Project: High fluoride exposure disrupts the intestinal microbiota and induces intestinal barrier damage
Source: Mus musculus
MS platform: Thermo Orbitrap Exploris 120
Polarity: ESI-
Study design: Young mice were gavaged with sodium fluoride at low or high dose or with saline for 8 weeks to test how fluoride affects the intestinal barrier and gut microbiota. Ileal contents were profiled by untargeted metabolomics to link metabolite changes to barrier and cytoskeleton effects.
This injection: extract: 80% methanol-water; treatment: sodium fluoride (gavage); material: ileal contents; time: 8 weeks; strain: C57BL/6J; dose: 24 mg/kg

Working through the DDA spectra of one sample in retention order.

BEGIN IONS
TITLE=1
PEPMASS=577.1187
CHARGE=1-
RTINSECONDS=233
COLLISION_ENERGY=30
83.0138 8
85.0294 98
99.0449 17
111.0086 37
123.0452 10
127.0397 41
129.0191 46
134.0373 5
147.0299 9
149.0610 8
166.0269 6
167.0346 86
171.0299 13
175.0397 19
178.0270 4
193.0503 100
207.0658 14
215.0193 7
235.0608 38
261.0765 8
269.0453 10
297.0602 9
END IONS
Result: Likely formula C26H26O15 ([M-H]-, ion C26H25O15-). (p = 0.99).
Peak assignments: m/z 83.0138 C4H3O2-; m/z 85.0294 C4H5O2-; m/z 99.0449 C5H7O2-; m/z 111.0086 C5H3O3-; m/z 123.0452 C7H7O2-; m/z 127.0397 C6H7O3-; m/z 129.0191 C5H5O4-; m/z 147.0299 C5H7O5-; m/z 149.0610 C9H9O2-; m/z 167.0346 C8H7O4-; m/z 171.0299 C7H7O5-; m/z 175.0397 C10H7O3-; m/z 193.0503 C10H9O4-; m/z 207.0658 C11H11O4-; m/z 215.0193 C8H7O7-; m/z 235.0608 C12H11O5-; m/z 261.0765 C14H13O5-; m/z 269.0453 C15H9O5-; m/z 297.0602 C13H13O8-

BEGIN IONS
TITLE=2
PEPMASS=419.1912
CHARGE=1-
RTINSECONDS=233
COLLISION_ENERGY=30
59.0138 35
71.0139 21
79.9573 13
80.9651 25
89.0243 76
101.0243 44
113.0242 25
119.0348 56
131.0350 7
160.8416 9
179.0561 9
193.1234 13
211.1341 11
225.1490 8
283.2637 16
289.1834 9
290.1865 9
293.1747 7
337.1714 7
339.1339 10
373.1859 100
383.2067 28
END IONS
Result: Composition C19H31O10-; not identified further. (p = 1.00).
Peak assignments: m/z 59.0138 C2H3O2-; m/z 71.0139 C3H3O2-; m/z 89.0243 C3H5O3-; m/z 101.0243 C4H5O3-; m/z 113.0242 C5H5O3-; m/z 119.0348 C4H7O4-; m/z 131.0350 C5H7O4-; m/z 179.0561 C6H11O6-; m/z 193.1234 C12H17O2-; m/z 211.1341 C12H19O3-; m/z 225.1490 C13H21O3-; m/z 293.1747 C17H25O4-; m/z 373.1859 C18H29O8-

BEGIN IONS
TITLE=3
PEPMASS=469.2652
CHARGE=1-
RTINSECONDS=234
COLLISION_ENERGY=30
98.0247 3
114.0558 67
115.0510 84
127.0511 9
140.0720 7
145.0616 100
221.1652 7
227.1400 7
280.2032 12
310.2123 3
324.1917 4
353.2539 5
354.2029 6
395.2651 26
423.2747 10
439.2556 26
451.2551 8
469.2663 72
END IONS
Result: Likely formula C22H38N4O7 ([M-H]-, ion C22H37N4O7-). (p = 0.99).
Peak assignments: m/z 114.0558 C5H8NO2-; m/z 115.0510 C4H7N2O2-; m/z 127.0511 C5H7N2O2-; m/z 140.0720 C7H10NO2-; m/z 145.0616 C5H9N2O3-; m/z 221.1652 C13H21N2O-; m/z 227.1400 C11H19N2O3-; m/z 280.2032 C15H26N3O2-; m/z 354.2029 C17H28N3O5-; m/z 395.2651 C20H35N4O4-; m/z 439.2556 C21H35N4O6-; m/z 451.2551 C22H35N4O6-; m/z 469.2663 precursor

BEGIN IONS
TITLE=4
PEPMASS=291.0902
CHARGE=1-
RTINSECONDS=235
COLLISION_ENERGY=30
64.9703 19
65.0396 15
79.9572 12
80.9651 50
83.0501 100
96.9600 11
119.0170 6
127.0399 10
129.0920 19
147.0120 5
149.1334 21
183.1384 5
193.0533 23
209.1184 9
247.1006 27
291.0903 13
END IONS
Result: Likely formula C12H20O6S ([M-H]-, ion C12H19O6S-). (p = 0.97).
Peak assignments: m/z 64.9703 HO2S-; m/z 65.0396 C5H5-; m/z 80.9651 HO3S-; m/z 83.0501 C5H7O-; m/z 96.9600 HO4S-; m/z 119.0170 C4H7O2S-; m/z 127.0399 C6H7O3-; m/z 129.0920 C7H13O2-; m/z 147.0120 C5H7O3S-; m/z 149.1334 C11H17-; m/z 183.1384 C11H19O2-; m/z 193.0533 C7H13O4S-; m/z 209.1184 C12H17O3-; m/z 247.1006 C11H19O4S-; m/z 291.0903 precursor

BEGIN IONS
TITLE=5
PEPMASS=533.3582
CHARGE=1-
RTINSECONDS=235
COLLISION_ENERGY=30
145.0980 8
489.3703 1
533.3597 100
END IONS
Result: Likely formula C30H50N2O6 ([M-H]-, ion C30H49N2O6-). (p = 0.98).
Peak assignments: m/z 145.0980 C6H13N2O2-; m/z 533.3597 precursor
Structure candidates for C30H50N2O6 [M-H]-, most likely first: CC(CCC(=O)NC(CCCCN)C(=O)O)C1CCC2C3C(O)CC4CC(O)CCC4(C)C3CC(=O)C12C (in silico) 0.09; CC(CCC(=O)NC(CCCCN)C(=O)O)C1CCC2C3C(=O)C(O)C4CC(O)CCC4(C)C3CCC12C (in silico) 0.06; none of these 0.85

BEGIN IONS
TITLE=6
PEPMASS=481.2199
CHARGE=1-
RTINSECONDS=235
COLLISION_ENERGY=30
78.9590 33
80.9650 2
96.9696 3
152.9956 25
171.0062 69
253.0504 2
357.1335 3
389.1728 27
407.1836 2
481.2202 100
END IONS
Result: Likely formula C21H39O10P ([M-H]-, ion C21H38O10P-). Class: Glycerophospholipids. (p = 0.76).
Peak assignments: m/z 78.9590 O3P-; m/z 152.9956 C3H6O5P-; m/z 171.0062 C3H8O6P-; m/z 389.1728 C18H30O7P-; m/z 481.2202 precursor

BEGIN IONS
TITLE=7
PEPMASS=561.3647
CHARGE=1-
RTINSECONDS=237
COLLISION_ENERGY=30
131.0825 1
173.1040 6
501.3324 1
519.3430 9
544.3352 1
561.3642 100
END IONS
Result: Likely formula C30H50N4O6 ([M-H]-, ion C30H49N4O6-). Class: Steroids and steroid derivatives. (p = 0.97).
Peak assignments: m/z 131.0825 C5H11N2O2-; m/z 173.1040 C6H13N4O2-; m/z 501.3324 C29H45N2O5-; m/z 519.3430 C29H47N2O6-; m/z 561.3642 precursor
Structure candidates for C30H50N4O6 [M-H]-, most likely first: CC(CCC(=O)NC(CCCNC(=N)N)C(=O)O)C1CCC2C3C(O)CC4CC(=O)CCC4(C)C3CC(O)C12C (in silico) 0.10; CC(CCC(=O)NC(CCCNC(=N)N)C(=O)O)C1CCC2C3C(=O)C(O)C4CC(O)CCC4(C)C3CCC12C (in silico) 0.04; none of these 0.86

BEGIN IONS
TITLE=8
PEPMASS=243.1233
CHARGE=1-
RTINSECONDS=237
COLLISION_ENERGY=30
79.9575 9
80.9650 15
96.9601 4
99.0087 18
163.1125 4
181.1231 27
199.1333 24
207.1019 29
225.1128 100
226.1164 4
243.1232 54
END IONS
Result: C12H20O5, seen as [M-H]-. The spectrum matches 4-Oxododecanedioic acid, O=C(O)CCCCCCCC(=O)CCC(=O)O (MSI level 2). In shorthand, FA 12:2;O3.
Peak assignments: m/z 99.0087 C4H3O3-; m/z 163.1125 C11H15O-; m/z 181.1231 C11H17O2-; m/z 199.1333 C11H19O3-; m/z 207.1019 C12H15O3-; m/z 225.1128 C12H17O4-; m/z 243.1232 precursor

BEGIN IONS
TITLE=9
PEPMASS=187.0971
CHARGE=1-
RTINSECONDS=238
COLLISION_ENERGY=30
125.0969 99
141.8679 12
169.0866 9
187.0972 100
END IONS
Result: Likely formula C9H16O4 ([M-H]-, ion C9H15O4-). (p = 0.90).
Peak assignments: m/z 125.0969 C8H13O-; m/z 169.0866 C9H13O3-; m/z 187.0972 precursor
Structure candidates for C9H16O4 [M-H]-, most likely first: Azelaic acid, O=C(O)CCCCCCCC(=O)O 0.30; none of these 0.70

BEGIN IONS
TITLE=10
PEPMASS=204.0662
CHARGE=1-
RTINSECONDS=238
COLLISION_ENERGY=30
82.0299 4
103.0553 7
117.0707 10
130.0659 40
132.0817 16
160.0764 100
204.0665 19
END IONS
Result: Likely formula C11H11NO3 ([M-H]-, ion C11H10NO3-). (p = 0.99).
Peak assignments: m/z 82.0299 C4H4NO-; m/z 103.0553 C8H7-; m/z 117.0707 C9H9-; m/z 130.0659 C9H8N-; m/z 132.0817 C9H10N-; m/z 160.0764 C10H10NO-; m/z 204.0665 precursor
Structure candidates for C11H11NO3 [M-H]-, most likely first: N-Cinnamoylglycine, O=C(O)CNC(=O)C=Cc1ccccc1 0.48; none of these 0.52

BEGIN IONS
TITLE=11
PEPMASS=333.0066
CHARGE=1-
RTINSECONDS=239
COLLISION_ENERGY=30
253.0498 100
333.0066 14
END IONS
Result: Likely formula C15H10O7S ([M-H]-, ion C15H9O7S-). (p = 0.99).
Peak assignments: m/z 253.0498 C15H9O4-; m/z 333.0066 precursor
Structure candidates for C15H10O7S [M-H]-, most likely first: Daidzein 4'-sulfate, O=c1c(-c2ccc(OS(=O)(=O)O)cc2)coc2cc(O)ccc12 0.10; [3-(4-hydroxyphenyl)-4-oxochromen-7-yl] hydrogen sulfate, O=c1c(-c2ccc(O)cc2)coc2cc(OS(=O)(=O)O)ccc12 0.03; none of these 0.87

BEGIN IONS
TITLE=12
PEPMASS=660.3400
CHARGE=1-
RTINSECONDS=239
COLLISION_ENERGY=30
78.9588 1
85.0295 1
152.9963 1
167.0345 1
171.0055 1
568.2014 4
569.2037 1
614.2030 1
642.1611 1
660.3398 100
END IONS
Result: Unassigned.

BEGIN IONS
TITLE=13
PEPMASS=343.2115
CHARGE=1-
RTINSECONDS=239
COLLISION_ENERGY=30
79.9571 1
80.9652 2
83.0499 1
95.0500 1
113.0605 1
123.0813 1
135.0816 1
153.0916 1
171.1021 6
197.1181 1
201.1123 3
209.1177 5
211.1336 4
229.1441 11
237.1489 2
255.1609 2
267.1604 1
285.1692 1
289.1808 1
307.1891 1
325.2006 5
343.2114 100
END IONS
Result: Composition C18H31O6-; not identified further. (p = 1.00).
Peak assignments: m/z 83.0499 C5H7O-; m/z 95.0500 C6H7O-; m/z 113.0605 C6H9O2-; m/z 123.0813 C8H11O-; m/z 135.0816 C9H11O-; m/z 153.0916 C9H13O2-; m/z 171.1021 C9H15O3-; m/z 197.1181 C11H17O3-; m/z 201.1123 C10H17O4-; m/z 209.1177 C12H17O3-; m/z 211.1336 C12H19O3-; m/z 229.1441 C12H21O4-; m/z 237.1489 C14H21O3-; m/z 267.1604 C15H23O4-; m/z 285.1692 C15H25O5-; m/z 289.1808 C18H25O3-; m/z 325.2006 C18H29O5-; m/z 343.2114 precursor

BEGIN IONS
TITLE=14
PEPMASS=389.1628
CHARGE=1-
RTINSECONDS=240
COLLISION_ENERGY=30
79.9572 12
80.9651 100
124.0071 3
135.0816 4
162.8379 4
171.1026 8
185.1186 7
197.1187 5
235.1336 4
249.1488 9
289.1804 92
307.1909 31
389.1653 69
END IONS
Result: Composition C18H29O7S-; not identified further. (p = 0.95).
Peak assignments: m/z 80.9651 HO3S-; m/z 135.0816 C9H11O-; m/z 171.1026 C9H15O3-; m/z 185.1186 C10H17O3-; m/z 197.1187 C11H17O3-; m/z 235.1336 C14H19O3-; m/z 249.1488 C15H21O3-; m/z 289.1804 C18H25O3-; m/z 307.1909 C18H27O4-; m/z 389.1653 precursor

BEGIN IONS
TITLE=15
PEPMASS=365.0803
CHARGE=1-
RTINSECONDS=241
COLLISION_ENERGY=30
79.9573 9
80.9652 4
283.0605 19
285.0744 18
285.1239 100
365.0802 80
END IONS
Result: Likely formula C16H18N2O6S ([M-H]-, ion C16H17N2O6S-). (p = 0.93).
Peak assignments: m/z 283.0605 C16H11O5-; m/z 285.1239 C16H17N2O3-; m/z 365.0802 precursor

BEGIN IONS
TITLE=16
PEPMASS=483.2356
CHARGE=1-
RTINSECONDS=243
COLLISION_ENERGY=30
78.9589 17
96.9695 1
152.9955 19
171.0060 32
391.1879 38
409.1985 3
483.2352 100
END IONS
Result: Likely formula C21H41O10P ([M-H]-, ion C21H40O10P-). (p = 0.80).
Peak assignments: m/z 78.9589 O3P-; m/z 152.9955 C3H6O5P-; m/z 171.0060 C3H8O6P-; m/z 391.1879 C18H32O7P-; m/z 409.1985 C18H34O8P-; m/z 483.2352 precursor

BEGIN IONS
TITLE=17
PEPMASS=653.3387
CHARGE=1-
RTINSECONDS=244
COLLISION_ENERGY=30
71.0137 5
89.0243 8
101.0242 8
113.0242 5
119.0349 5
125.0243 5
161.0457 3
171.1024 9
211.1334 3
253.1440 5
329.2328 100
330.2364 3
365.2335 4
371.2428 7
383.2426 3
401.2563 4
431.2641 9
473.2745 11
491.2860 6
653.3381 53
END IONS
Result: Likely formula C30H54O15 ([M-H]-, ion C30H53O15-). (p = 0.96).
Peak assignments: m/z 71.0137 C3H3O2-; m/z 89.0243 C3H5O3-; m/z 101.0242 C4H5O3-; m/z 113.0242 C5H5O3-; m/z 119.0349 C4H7O4-; m/z 125.0243 C6H5O3-; m/z 171.1024 C9H15O3-; m/z 253.1440 C14H21O4-; m/z 329.2328 C18H33O5-; m/z 365.2335 C21H33O5-; m/z 371.2428 C20H35O6-; m/z 431.2641 C22H39O8-; m/z 473.2745 C24H41O9-; m/z 491.2860 C24H43O10-; m/z 653.3381 precursor

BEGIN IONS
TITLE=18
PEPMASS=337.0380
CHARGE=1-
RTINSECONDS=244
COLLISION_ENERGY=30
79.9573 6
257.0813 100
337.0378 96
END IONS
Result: Composition C15H13O7S-; not identified further. (p = 0.98).
Peak assignments: m/z 257.0813 C15H13O4-; m/z 337.0378 precursor

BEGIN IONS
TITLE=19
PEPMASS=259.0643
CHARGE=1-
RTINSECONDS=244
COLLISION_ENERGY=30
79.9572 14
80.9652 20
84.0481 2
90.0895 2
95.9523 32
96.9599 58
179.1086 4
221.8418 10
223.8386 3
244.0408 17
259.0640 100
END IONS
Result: Likely formula C11H16O5S ([M-H]-, ion C11H15O5S-). (p = 1.00).
Peak assignments: m/z 80.9652 HO3S-; m/z 96.9599 HO4S-; m/z 244.0408 C10H12O5S-•; m/z 259.0640 precursor

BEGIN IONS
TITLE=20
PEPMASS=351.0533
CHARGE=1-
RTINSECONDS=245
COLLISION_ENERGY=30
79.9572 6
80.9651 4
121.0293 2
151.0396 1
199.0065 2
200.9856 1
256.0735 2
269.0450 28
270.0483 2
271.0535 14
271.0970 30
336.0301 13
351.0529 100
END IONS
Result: Likely formula C16H16O7S ([M-H]-, ion C16H15O7S-). (p = 0.92).
Peak assignments: m/z 80.9651 HO3S-; m/z 121.0293 C7H5O2-; m/z 151.0396 C8H7O3-; m/z 199.0065 C8H7O4S-; m/z 269.0450 C15H9O5-; m/z 271.0970 C16H15O4-; m/z 336.0301 C15H12O7S-•; m/z 351.0529 precursor

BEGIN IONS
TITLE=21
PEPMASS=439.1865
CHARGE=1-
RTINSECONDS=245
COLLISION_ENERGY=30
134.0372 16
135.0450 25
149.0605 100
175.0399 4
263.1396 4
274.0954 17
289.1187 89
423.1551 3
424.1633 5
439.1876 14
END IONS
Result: C24H28N2O6, [M-H]-: Diferuloyl putrescine or an isomer (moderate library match). COc1cc(C=CC(=O)NCCCCNC(=O)C=Cc2ccc(O)c(OC)c2)ccc1O.
Peak assignments: m/z 134.0372 C8H6O2-•; m/z 135.0450 C8H7O2-; m/z 149.0605 C9H9O2-; m/z 175.0399 C10H7O3-; m/z 274.0954 C14H14N2O4-•; m/z 289.1187 C15H17N2O4-; m/z 439.1876 precursor

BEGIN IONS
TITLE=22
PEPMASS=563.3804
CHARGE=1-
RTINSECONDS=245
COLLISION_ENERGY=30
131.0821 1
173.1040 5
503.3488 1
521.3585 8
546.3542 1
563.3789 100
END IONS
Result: Composition C30H51N4O6-; not identified further. (p = 1.00).
Peak assignments: m/z 131.0821 C5H11N2O2-; m/z 173.1040 C6H13N4O2-; m/z 503.3488 C29H47N2O5-; m/z 521.3585 C29H49N2O6-; m/z 546.3542 C30H48N3O6-; m/z 563.3789 precursor

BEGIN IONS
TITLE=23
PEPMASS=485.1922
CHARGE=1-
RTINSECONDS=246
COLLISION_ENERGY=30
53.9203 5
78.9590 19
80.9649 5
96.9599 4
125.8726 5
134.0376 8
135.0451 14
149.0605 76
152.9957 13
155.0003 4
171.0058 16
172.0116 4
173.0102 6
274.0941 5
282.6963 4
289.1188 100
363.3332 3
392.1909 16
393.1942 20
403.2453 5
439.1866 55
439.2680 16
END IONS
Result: Composition C25H29N2O8-; not identified further. (p = 0.95).
Peak assignments: m/z 135.0451 C8H7O2-; m/z 149.0605 C9H9O2-; m/z 289.1188 C15H17N2O4-; m/z 393.1942 C24H27NO4-•; m/z 439.1866 C24H27N2O6-

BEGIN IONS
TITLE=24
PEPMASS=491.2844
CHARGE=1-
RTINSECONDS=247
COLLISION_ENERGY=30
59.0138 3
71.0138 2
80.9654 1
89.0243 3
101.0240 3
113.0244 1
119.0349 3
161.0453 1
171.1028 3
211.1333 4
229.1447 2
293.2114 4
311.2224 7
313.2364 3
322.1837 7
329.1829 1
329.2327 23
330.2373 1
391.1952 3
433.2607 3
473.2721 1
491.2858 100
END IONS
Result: Likely formula C24H44O10 ([M-H]-, ion C24H43O10-). (p = 0.94).
Peak assignments: m/z 59.0138 C2H3O2-; m/z 71.0138 C3H3O2-; m/z 89.0243 C3H5O3-; m/z 101.0240 C4H5O3-; m/z 113.0244 C5H5O3-; m/z 119.0349 C4H7O4-; m/z 161.0453 C6H9O5-; m/z 171.1028 C9H15O3-; m/z 211.1333 C12H19O3-; m/z 229.1447 C12H21O4-; m/z 293.2114 C18H29O3-; m/z 311.2224 C18H31O4-; m/z 329.2327 C18H33O5-; m/z 491.2858 precursor

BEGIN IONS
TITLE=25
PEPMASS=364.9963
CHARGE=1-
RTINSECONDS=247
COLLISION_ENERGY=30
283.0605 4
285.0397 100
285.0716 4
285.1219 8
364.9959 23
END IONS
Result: Likely formula C15H10O9S ([M-H]-, ion C15H9O9S-). (p = 0.95).
Peak assignments: m/z 285.0397 C15H9O6-; m/z 364.9959 precursor
Structure candidates for C15H10O9S [M-H]-, most likely first: Luteolin 7-sulfate, O=c1cc(-c2ccc(O)c(O)c2)oc2cc(OS(=O)(=O)O)cc(O)c12 0.13; none of these 0.87
